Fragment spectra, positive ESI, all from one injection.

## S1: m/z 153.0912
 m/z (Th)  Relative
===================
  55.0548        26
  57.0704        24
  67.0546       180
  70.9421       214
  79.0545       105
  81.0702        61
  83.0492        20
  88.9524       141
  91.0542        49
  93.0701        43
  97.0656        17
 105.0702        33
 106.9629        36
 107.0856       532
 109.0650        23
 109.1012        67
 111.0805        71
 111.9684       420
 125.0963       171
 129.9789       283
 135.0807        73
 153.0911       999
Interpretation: The ion is C9H13O2+. RT 5.5 min.
Fragment ions: 55.0548 = C4H7+; 57.0704 = C4H9+; 67.0546 = C5H7+; 79.0545 = C6H7+; 81.0702 = C6H9+; 91.0542 = C7H7+; 93.0701 = C7H9+; 105.0702 = C8H9+; 107.0856 = C8H11+; 109.0650 = C7H9O+; 109.1012 = C8H13+; 111.0805 = C7H11O+; 125.0963 = C8H13O+; 135.0807 = C9H11O+; 153.0911 = precursor

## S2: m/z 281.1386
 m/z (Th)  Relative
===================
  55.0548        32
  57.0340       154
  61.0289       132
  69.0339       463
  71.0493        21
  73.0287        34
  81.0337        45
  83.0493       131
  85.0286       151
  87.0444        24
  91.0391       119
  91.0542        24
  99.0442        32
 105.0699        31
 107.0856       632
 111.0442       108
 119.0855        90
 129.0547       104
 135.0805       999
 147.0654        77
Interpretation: The ion is C15H21O5+. RT 5.5 min.
Possible structures for C15H22O6 [M+H-H2O]+ (probability): 0.27 Cc1ccc(C2OC(CO)C(O)C(C(O)CO)O2)cc1C; 0.09 Cc1ccc(C2OCC(O)C(C(O)C(O)CO)O2)cc1C; 0.07 Cc1ccc(C2OCC(O)C(C(O)C(O)CO)O2)c(C)c1; 0.57 none of these
Fragment ions: 57.0340 = C3H5O+; 61.0289 = C2H5O2+; 69.0339 = C4H5O+; 81.0337 = C5H5O+; 83.0493 = C5H7O+; 85.0286 = C4H5O2+; 91.0391 = C3H7O3+; 107.0856 = C8H11+; 111.0442 = C6H7O2+; 119.0855 = C9H11+; 129.0547 = C6H9O3+; 135.0805 = C9H11O+; 147.0654 = C6H11O4+

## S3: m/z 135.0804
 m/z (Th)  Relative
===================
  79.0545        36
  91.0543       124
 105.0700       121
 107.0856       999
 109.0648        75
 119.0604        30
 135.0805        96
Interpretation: The ion is C9H11O+. Class: Benzene and substituted derivatives. RT 5.5 min.
Fragment ions: 91.0543 = C7H7+; 105.0700 = C8H9+; 107.0856 = C8H11+; 109.0648 = C7H9O+; 135.0805 = precursor

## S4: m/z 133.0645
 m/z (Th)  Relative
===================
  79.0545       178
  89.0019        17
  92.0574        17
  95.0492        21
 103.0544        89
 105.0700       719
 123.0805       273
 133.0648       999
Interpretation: The ion is C9H9O+. Class: Benzene and substituted derivatives. RT 5.6 min.
Fragment ions: 79.0545 = C6H7+; 103.0544 = C8H7+; 105.0700 = C8H9+; 133.0648 = precursor

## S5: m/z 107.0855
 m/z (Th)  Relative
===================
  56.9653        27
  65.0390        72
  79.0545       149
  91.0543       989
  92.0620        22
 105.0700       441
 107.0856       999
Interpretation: The ion is C8H11+. RT 5.6 min.
Fragment ions: 65.0390 = C5H5+; 79.0545 = C6H7+; 91.0543 = C7H7+; 107.0856 = precursor

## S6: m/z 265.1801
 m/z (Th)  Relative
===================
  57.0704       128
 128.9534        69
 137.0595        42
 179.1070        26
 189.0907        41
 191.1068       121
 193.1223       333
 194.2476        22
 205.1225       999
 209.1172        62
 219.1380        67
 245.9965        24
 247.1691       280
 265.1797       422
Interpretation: The ion is C16H25O3+. RT 5.7 min.
Fragment ions: 57.0704 = C4H9+; 137.0595 = C8H9O2+; 191.1068 = C12H15O2+; 193.1223 = C12H17O2+; 205.1225 = C13H17O2+; 209.1172 = C12H17O3+; 219.1380 = C14H19O2+; 247.1691 = C16H23O2+; 265.1797 = precursor

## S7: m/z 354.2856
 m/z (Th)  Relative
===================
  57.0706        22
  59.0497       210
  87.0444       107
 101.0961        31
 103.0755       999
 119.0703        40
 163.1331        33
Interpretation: Ion C17H40NO6+, likely [M+NH4]+ of C17H36O6; structure open. RT 5.7 min.
Possible structures for C17H36O6 [M+NH4]+ (probability): 0.42 CCCCOCCOCCOCOCCOCCOCCCC; 0.58 none of these
Fragment ions: 59.0497 = C3H7O+; 87.0444 = C4H7O2+; 103.0755 = C5H11O2+; 119.0703 = C5H11O3+

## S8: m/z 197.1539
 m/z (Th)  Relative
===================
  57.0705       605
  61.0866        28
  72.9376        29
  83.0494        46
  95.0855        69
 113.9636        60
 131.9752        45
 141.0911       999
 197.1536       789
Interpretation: Ion C12H21O2+, likely [M+H]+ of C12H20O2; structure open. RT 5.8 min.
Possible structures for C12H20O2 [M+H]+ (probability): 0.44 2-tert-butyl-5,5-dimethylcyclohexane-1,3-dione, CC1(C)CC(=O)C(C(C)(C)C)C(=O)C1; 0.06 5,5-dimethyl-3-(2-methylpropoxy)cyclohex-2-en-1-one, CC(C)COC1=CC(=O)CC(C)(C)C1; 0.50 none of these
Fragment ions: 57.0705 = C4H9+; 83.0494 = C5H7O+; 95.0855 = C7H11+; 141.0911 = C8H13O2+; 197.1536 = precursor

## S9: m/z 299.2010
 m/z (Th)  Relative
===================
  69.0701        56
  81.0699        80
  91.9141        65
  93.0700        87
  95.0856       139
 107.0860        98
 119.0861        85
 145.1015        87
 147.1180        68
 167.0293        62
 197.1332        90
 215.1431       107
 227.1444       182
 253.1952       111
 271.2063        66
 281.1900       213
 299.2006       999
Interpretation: The ion is C20H27O2+. RT 5.8 min.
Possible structures for C20H28O3 [M+H-H2O]+ (probability): 0.10 C=C(C)C1C(C)C(=O)C(O)=C2C(C)CCC3C(C)CC1C23C=O; 0.06 Cyathin-B3, CC(C)C1=C2C3CC(O)C(C=O)=CC(=O)C3(C)CCC2(C)CC1; 0.05 jolkinol C, CC1=CC2C(=O)C(C)CC2(O)C(=O)C(C)=CC2C(CC1)C2(C)C; 0.04 Phomactin B2, C=C1C2=CC(O)C(C)C1(C)CCC(C)=CCCC1(C)OC1C2=O; 0.03 phomactin C, CC1=CCCC2(C)OC2C(=O)C2=CCC(C)C(C)(CC1)C2C=O; 0.72 none of these
Fragment ions: 69.0701 = C5H9+; 81.0699 = C6H9+; 93.0700 = C7H9+; 95.0856 = C7H11+; 107.0860 = C8H11+; 119.0861 = C9H11+; 145.1015 = C11H13+; 197.1332 = C15H17+; 215.1431 = C15H19O+; 253.1952 = C19H25+; 271.2063 = C19H27O+; 281.1900 = C20H25O+; 299.2006 = precursor

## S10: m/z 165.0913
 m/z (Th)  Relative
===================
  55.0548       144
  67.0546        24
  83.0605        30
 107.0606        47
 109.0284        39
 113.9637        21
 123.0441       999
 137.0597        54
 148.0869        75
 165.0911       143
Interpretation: The ion is C10H13O2+. RT 5.8 min.
Fragment ions: 55.0548 = C4H7+; 123.0441 = C7H7O2+; 137.0597 = C8H9O2+; 165.0911 = precursor

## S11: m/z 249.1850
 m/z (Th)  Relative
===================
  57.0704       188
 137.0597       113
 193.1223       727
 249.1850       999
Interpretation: The ion is C16H25O2+. RT 6.3 min.
Fragment ions: 57.0704 = C4H9+; 137.0597 = C8H9O2+; 193.1223 = C12H17O2+; 249.1850 = precursor

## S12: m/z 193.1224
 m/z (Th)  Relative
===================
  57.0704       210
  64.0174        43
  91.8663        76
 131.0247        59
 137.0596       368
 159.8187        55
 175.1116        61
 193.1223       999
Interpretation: The ion is C12H17O2+. May be an in-source fragment. RT 6.3 min.
Fragment ions: 57.0704 = C4H9+; 137.0596 = C8H9O2+; 175.1116 = C12H15O+; 193.1223 = precursor

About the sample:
Source given for the study: environmental samples
Mass spectrometer: Q Exactive
Preparation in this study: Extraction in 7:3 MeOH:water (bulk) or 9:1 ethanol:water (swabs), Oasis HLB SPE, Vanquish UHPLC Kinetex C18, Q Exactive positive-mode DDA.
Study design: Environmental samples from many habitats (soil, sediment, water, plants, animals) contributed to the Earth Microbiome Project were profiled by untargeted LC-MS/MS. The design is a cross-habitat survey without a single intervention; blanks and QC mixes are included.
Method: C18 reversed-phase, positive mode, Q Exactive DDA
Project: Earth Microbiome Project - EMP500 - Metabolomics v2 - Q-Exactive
